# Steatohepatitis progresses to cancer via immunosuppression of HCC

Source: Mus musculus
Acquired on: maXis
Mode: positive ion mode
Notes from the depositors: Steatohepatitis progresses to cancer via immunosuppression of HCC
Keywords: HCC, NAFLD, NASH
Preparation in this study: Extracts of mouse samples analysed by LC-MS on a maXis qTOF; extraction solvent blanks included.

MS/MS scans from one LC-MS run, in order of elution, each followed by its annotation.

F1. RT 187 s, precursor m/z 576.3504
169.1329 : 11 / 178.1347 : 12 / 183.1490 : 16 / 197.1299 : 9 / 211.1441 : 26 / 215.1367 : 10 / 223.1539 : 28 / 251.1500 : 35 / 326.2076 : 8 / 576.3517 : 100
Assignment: Likely formula C28H45N7O6 ([M+H]+, ion C28H46N7O6+). Likely class: Polypeptides.
Assigned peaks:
- 169.1329 = C9H17N2O+
- 178.1347 = C10H16N3+
- 183.1490 = C10H19N2O+
- 211.1441 = C11H19N2O2+
- 223.1539 = C10H23O5+
- 576.3517 = precursor
Chance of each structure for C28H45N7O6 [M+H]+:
- 0.30 CC(C)CC(NC(=O)C1CCCN1C(=O)C(CC(C)C)NC(=O)C(N)Cc1cnc[nH]1)C(=O)N1CCCC1C(=O)O
- 0.04 CCC(C)C(NC(=O)C1CCCN1C(=O)C(NC(=O)C(N)Cc1cnc[nH]1)C(C)CC)C(=O)N1CCCC1C(=O)O (in silico)
- 0.03 CCC(C)C(NC(=O)C(N)Cc1cnc[nH]1)C(=O)N1CCCC1C(=O)NC(CC(C)C)C(=O)N1CCCC1C(=O)O (in silico)
- 0.63 none of these

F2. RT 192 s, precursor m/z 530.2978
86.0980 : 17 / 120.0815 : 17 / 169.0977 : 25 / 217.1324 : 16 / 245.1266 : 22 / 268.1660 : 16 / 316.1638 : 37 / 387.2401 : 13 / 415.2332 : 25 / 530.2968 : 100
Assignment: Likely formula C27H39N5O6 ([M+H]+, ion C27H40N5O6+).
Assigned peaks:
- 120.0815 = C8H10N+
- 169.0977 = C8H13N2O2+
- 217.1324 = C11H15N5+•
- 268.1660 = C13H22N3O3+
- 316.1638 = C14H24N2O6+•
- 387.2401 = C21H31N4O3+
- 415.2332 = C22H31N4O4+
- 530.2968 = precursor
Chance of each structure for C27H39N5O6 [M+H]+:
- 0.13 CC(NC(=O)C1CCCN1C(=O)C(N)Cc1ccccc1)C(=O)NC(C(=O)N1CCCC1C(=O)O)C(C)C (in silico)
- 0.87 none of these

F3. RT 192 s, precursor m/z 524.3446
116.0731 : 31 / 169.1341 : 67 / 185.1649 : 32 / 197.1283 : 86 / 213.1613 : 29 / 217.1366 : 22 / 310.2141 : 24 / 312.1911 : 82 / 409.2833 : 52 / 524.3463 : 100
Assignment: Likely formula C26H45N5O6 ([M+H]+, ion C26H46N5O6+). Likely class: Polypeptides.
Assigned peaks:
- 169.1341 = C9H17N2O+
- 185.1649 = C10H21N2O+
- 197.1283 = C10H17N2O2+
- 312.1911 = C15H26N3O4+
- 524.3463 = precursor
Chance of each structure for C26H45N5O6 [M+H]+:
- 0.11 CC(C)CC(NC(=O)C(N)C(C)C)C(=O)N1CCCC1C(=O)NC(C(=O)N1CCCC1C(=O)O)C(C)C
- 0.03 CCC(C)C(NC(=O)C(N)C(C)C)C(=O)N1CCCC1C(=O)NC(C(=O)N1CCCC1C(=O)O)C(C)C (in silico)
- 0.86 none of these

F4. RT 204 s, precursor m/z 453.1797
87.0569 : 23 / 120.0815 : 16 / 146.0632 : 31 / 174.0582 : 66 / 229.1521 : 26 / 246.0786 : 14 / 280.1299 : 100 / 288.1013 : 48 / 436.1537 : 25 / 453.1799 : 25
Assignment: Likely formula C20H28N4O6S ([M+H]+, ion C20H29N4O6S+). Likely class: Polypeptides.
Assigned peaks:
- 120.0815 = C8H10N+
- 146.0632 = C6H12NOS+
- 174.0582 = C7H12NO2S+
- 280.1299 = C13H18N3O4+
- 436.1537 = C20H26N3O6S+ (NH3 lost)
- 453.1799 = precursor
Chance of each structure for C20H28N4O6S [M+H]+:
- 0.22 CSCCC(NC(C)=O)C(=O)NC(CC(N)=O)C(=O)NC(Cc1ccccc1)C(=O)O (in silico)
- 0.78 none of these

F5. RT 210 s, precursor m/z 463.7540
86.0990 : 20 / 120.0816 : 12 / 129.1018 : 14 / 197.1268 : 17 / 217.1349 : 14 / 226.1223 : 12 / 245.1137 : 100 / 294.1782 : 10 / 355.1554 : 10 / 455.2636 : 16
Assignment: No annotation.

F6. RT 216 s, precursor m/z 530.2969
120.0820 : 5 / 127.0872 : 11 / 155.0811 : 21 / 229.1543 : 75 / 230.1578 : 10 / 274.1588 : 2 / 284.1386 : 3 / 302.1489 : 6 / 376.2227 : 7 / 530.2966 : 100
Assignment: Likely formula C27H39N5O6 ([M+H]+, ion C27H40N5O6+). Likely class: Polypeptides.
Assigned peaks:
- 127.0872 = C6H11N2O+
- 155.0811 = C7H11N2O2+
- 229.1543 = C11H21N2O3+
- 284.1386 = C16H18N3O2+
- 302.1489 = C16H20N3O3+
- 376.2227 = C20H30N3O4+
- 530.2966 = precursor
Chance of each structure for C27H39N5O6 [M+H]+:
- 0.49 CCC(C)C(NC(=O)C1CCCN1C(=O)C(Cc1ccccc1)NC(=O)C1CCCN1C(=O)CN)C(=O)O
- 0.21 CC(C)CC(NC(=O)C1CCCN1C(=O)C(Cc1ccccc1)NC(=O)C1CCCN1C(=O)CN)C(=O)O
- 0.30 none of these

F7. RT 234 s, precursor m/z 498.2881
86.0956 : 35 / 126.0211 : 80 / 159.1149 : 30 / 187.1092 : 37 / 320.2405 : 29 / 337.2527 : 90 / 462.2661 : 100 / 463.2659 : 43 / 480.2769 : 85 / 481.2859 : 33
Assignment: The ion is C26H44NO6S+. Likely class: Steroids and steroid derivatives.
Assigned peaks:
- 86.0956 = C5H12N+
- 126.0211 = C2H8NO3S+
- 320.2405 = C20H34NS+
- 337.2527 = C24H33O+
- 462.2661 = C26H40NO4S+ (2 H2O lost)
- 480.2769 = C26H42NO5S+ (H2O lost)
- 481.2859 = C26H43NO5S+•

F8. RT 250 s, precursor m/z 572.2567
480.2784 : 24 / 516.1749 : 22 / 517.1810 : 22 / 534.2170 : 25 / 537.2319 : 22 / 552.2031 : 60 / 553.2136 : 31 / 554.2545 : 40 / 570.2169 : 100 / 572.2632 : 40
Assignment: Unknown.

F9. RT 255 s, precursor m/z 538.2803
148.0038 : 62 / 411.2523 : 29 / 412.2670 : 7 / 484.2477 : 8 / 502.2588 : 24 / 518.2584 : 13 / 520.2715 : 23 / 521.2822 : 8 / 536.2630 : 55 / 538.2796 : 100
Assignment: The ion is C26H45NNaO7S+. Likely class: Steroids and steroid derivatives.
Assigned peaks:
- 412.2670 = C20H39NNaO6+
- 520.2715 = C26H43NNaO6S+ (H2O lost)
- 538.2796 = precursor

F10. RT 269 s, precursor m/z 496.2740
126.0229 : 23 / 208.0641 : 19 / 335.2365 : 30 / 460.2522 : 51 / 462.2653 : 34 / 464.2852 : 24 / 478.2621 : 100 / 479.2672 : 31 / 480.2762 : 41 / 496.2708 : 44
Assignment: The ion is C26H42NO6S+. Likely class: Steroids and steroid derivatives.
Assigned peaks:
- 126.0229 = C2H8NO3S+
- 208.0641 = C7H14NO4S+
- 335.2365 = C24H31O+
- 460.2522 = C26H38NO4S+ (2 H2O lost)
- 478.2621 = C26H40NO5S+ (H2O lost)
- 496.2708 = precursor

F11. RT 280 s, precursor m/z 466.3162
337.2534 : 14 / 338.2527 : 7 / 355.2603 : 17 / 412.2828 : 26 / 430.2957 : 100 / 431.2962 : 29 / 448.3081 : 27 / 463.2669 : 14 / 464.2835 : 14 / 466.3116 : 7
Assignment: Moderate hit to glycohyocholic acid, CC(CCC(=O)NCC(=O)O)C1CCC2C3C(O)C(O)C4CC(O)CCC4(C)C3CCC12C; C26H43NO6 as [M+H]+. The formula is firmer than the structure. Could also be glycocholic acid (CC(CCC(=O)NCC(=O)O)C1CCC2C3C(O)CC4CC(O)CCC4(C)C3CC(O)C12C). Class: Steroids and steroid derivatives.
Assigned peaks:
- 337.2534 = C24H33O+
- 338.2527 = C16H36NO6+
- 412.2828 = C23H40O6+•
- 430.2957 = C26H40NO4+ (2 H2O lost)
- 448.3081 = C26H42NO5+ (H2O lost)
- 466.3116 = precursor

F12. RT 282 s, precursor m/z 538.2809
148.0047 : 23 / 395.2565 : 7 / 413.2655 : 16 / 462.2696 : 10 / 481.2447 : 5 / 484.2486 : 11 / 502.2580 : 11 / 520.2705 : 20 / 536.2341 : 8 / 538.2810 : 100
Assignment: Tentative: Taurocholic acid (C26H45NO7S, [M+Na]+), CC(CCC(=O)NCCS(=O)(=O)O)C1CCC2C3C(O)CC4CC(O)CCC4(C)C3CC(O)C12C, or a close isomer. The spectrum does not separate it from CC(CCC(=O)NCCS(=O)(=O)O)C1C(O)CC2C3C(O)CC4CC(O)CCC4(C)C3CCC21C.
Assigned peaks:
- 148.0047 = C2H7NNaO3S+
- 413.2655 = C24H38NaO4+
- 462.2696 = C26H40NO4S+ (H5NaO3 lost)
- 520.2705 = C26H43NNaO6S+ (H2O lost)
- 538.2810 = precursor

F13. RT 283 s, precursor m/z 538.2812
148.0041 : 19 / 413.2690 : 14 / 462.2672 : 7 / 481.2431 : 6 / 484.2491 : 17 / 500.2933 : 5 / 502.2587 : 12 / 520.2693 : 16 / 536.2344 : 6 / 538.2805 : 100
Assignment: Formula C26H45NO7S, ion [M+Na]+. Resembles Taurocholic acid (CC(CCC(=O)NCCS(=O)(=O)O)C1CCC2C3C(O)CC4CC(O)CCC4(C)C3CC(O)C12C) but not peak for peak; possibly an isomer.
Assigned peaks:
- 148.0041 = C2H7NNaO3S+
- 413.2690 = C21H42NaO4S+
- 520.2693 = C26H43NNaO6S+ (H2O lost)
- 538.2805 = precursor

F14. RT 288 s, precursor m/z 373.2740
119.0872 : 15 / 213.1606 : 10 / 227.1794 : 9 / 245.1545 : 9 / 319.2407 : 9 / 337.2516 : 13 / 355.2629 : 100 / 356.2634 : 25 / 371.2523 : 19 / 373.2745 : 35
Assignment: The ion is C24H37O3+. Likely class: Steroids and steroid derivatives.
Assigned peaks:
- 227.1794 = C17H23+
- 245.1545 = C16H21O2+
- 337.2516 = C24H33O+ (2 H2O lost)
- 355.2629 = C24H35O2+ (H2O lost)
- 373.2745 = precursor

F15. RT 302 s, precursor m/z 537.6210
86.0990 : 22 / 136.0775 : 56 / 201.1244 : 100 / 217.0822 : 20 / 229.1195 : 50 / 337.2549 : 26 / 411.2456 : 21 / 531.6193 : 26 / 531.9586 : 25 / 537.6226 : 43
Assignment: Not annotated.

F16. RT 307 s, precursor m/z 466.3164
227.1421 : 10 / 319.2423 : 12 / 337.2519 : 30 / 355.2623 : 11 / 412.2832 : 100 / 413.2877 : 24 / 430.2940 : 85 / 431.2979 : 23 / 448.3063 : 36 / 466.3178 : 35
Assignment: Neutral formula C26H43NO6 ([M+H]+); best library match glycocholic acid, SMILES N(CC(=O)O)C(=O)CCC(C)C1CCC2C3C(O)CC4CC(O)CCC4(C)C3CC(O)C12C.
Assigned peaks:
- 319.2423 = C24H31+
- 337.2519 = C24H33O+
- 412.2832 = C26H38NO3+ (3 H2O lost)
- 430.2940 = C26H40NO4+ (2 H2O lost)
- 448.3063 = C26H42NO5+ (H2O lost)
- 466.3178 = precursor

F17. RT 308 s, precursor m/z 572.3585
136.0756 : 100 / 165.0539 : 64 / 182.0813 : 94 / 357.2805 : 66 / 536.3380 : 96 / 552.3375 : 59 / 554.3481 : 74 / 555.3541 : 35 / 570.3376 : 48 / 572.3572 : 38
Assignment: The ion is C33H50NO7+. Likely class: Steroids and steroid derivatives.
Assigned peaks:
- 136.0756 = C8H10NO+
- 165.0539 = C9H9O3+
- 182.0813 = C9H12NO3+
- 357.2805 = C24H37O2+
- 536.3380 = C33H46NO5+ (2 H2O lost)
- 554.3481 = C33H48NO6+ (H2O lost)
- 572.3572 = precursor

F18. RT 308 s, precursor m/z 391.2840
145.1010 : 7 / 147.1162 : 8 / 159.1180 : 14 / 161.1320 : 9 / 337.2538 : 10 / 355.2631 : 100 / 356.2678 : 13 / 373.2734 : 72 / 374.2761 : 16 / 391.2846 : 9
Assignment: The ion is C24H39O4+. Likely class: Steroids and steroid derivatives. Possibly formed in the source.
Assigned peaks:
- 145.1010 = C11H13+
- 147.1162 = C11H15+
- 159.1180 = C12H15+
- 161.1320 = C12H17+
- 337.2538 = C24H33O+ (3 H2O lost)
- 355.2631 = C24H35O2+ (2 H2O lost)
- 373.2734 = C24H37O3+ (H2O lost)
- 391.2846 = precursor

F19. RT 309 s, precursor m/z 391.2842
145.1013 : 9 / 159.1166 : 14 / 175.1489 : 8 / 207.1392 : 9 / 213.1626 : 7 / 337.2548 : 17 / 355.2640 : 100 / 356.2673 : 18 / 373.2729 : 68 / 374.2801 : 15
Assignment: The ion is C24H39O4+. Likely class: Steroids and steroid derivatives.
Assigned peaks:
- 145.1013 = C11H13+
- 159.1166 = C12H15+
- 175.1489 = C13H19+
- 355.2640 = C24H35O2+ (2 H2O lost)
- 373.2729 = C24H37O3+ (H2O lost)
- 374.2801 = C24H38O3+•

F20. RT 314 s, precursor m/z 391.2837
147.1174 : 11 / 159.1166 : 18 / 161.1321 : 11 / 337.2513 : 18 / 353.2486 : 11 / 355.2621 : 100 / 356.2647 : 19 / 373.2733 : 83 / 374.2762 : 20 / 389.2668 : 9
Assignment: The ion is C24H39O4+.
Assigned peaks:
- 147.1174 = C11H15+
- 159.1166 = C12H15+
- 161.1321 = C12H17+
- 337.2513 = C24H33O+ (3 H2O lost)
- 355.2621 = C24H35O2+ (2 H2O lost)
- 373.2733 = C24H37O3+ (H2O lost)

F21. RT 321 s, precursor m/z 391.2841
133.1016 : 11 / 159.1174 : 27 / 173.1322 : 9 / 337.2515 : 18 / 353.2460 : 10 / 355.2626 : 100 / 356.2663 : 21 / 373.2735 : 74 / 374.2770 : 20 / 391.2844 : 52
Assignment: The ion is C24H39O4+. Likely class: Steroids and steroid derivatives.
Assigned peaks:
- 133.1016 = C10H13+
- 159.1174 = C12H15+
- 173.1322 = C13H17+
- 337.2515 = C24H33O+ (3 H2O lost)
- 355.2626 = C24H35O2+ (2 H2O lost)
- 373.2735 = C24H37O3+ (H2O lost)
- 391.2844 = precursor

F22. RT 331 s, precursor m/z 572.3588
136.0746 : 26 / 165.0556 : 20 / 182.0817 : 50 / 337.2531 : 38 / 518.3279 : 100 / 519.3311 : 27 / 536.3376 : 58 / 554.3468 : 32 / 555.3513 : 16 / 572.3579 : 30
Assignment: C33H49NO7, [M+H]+: Tyr-CA or an isomer (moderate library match). CC(CCC(=O)NC(Cc1ccc(O)cc1)C(=O)O)C1CCC2C3C(O)CC4CC(O)CCC4(C)C3CC(O)C12C.
Assigned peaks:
- 165.0556 = C9H9O3+
- 182.0817 = C9H12NO3+
- 337.2531 = C24H33O+
- 518.3279 = C33H44NO4+ (3 H2O lost)
- 536.3376 = C33H46NO5+ (2 H2O lost)
- 572.3579 = precursor

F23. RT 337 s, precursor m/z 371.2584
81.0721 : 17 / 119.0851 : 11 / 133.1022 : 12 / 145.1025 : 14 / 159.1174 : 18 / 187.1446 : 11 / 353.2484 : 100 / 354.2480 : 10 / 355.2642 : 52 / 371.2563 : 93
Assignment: The ion is C24H35O3+.
Assigned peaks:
- 119.0851 = C9H11+
- 133.1022 = C10H13+
- 159.1174 = C12H15+
- 353.2484 = C24H33O2+ (H2O lost)
- 371.2563 = precursor

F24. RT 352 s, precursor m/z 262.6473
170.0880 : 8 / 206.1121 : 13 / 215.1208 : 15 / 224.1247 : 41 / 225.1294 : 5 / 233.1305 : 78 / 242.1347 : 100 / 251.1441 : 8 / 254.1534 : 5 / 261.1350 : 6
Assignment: Not annotated.

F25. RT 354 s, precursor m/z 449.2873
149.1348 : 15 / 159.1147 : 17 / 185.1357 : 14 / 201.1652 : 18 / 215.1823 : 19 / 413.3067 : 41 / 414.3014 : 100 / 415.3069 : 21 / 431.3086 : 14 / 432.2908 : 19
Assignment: Not annotated.

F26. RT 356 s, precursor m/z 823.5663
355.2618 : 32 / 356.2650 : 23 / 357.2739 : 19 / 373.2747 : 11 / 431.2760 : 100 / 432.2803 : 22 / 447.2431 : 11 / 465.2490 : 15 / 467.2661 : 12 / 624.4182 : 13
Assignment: No annotation.

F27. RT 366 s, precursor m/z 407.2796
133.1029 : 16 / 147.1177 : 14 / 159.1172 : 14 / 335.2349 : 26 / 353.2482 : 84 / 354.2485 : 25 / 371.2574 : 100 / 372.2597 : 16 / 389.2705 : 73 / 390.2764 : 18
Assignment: The ion is C24H39O5+.
Assigned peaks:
- 147.1177 = C11H15+
- 159.1172 = C12H15+
- 353.2482 = C24H33O2+ (3 H2O lost)
- 371.2574 = C24H35O3+ (2 H2O lost)
- 389.2705 = C24H37O4+ (H2O lost)

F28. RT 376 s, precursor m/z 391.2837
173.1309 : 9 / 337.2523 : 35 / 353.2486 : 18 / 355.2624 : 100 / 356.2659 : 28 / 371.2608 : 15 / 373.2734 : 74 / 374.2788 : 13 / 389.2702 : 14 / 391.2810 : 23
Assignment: Level 3: C24H38O4 | [M+H]+ | 3a,7k-chenodeoxy-cholic-acid or isomer | CC(CCC(=O)O)C1CCC2C3C(=O)CC4CC(O)CCC4(C)C3CCC12C. Belongs to Steroids and steroid derivatives.
Assigned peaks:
- 337.2523 = C24H33O+ (3 H2O lost)
- 355.2624 = C24H35O2+ (2 H2O lost)
- 373.2734 = C24H37O3+ (H2O lost)
- 391.2810 = precursor

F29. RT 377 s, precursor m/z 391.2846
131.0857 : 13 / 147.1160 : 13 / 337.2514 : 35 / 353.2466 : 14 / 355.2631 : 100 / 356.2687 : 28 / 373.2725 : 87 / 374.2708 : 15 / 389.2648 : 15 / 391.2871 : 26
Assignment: Formula C24H38O4, ion [M+H]+. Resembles 3a,7k-chenodeoxy-cholic-acid (CC(CCC(=O)O)C1CCC2C3C(=O)CC4CC(O)CCC4(C)C3CCC12C) but not peak for peak; possibly an isomer.
Assigned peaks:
- 337.2514 = C24H33O+ (3 H2O lost)
- 355.2631 = C24H35O2+ (2 H2O lost)
- 373.2725 = C24H37O3+ (H2O lost)
- 391.2871 = precursor

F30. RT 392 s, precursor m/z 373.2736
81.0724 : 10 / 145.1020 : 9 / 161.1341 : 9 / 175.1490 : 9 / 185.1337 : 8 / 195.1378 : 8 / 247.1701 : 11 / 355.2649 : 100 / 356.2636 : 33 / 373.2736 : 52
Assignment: The ion is C24H37O3+. Likely class: Steroids and steroid derivatives.
Assigned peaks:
- 145.1020 = C11H13+
- 175.1490 = C13H19+
- 195.1378 = C12H19O2+
- 247.1701 = C16H23O2+
- 355.2649 = C24H35O2+ (H2O lost)
- 373.2736 = precursor
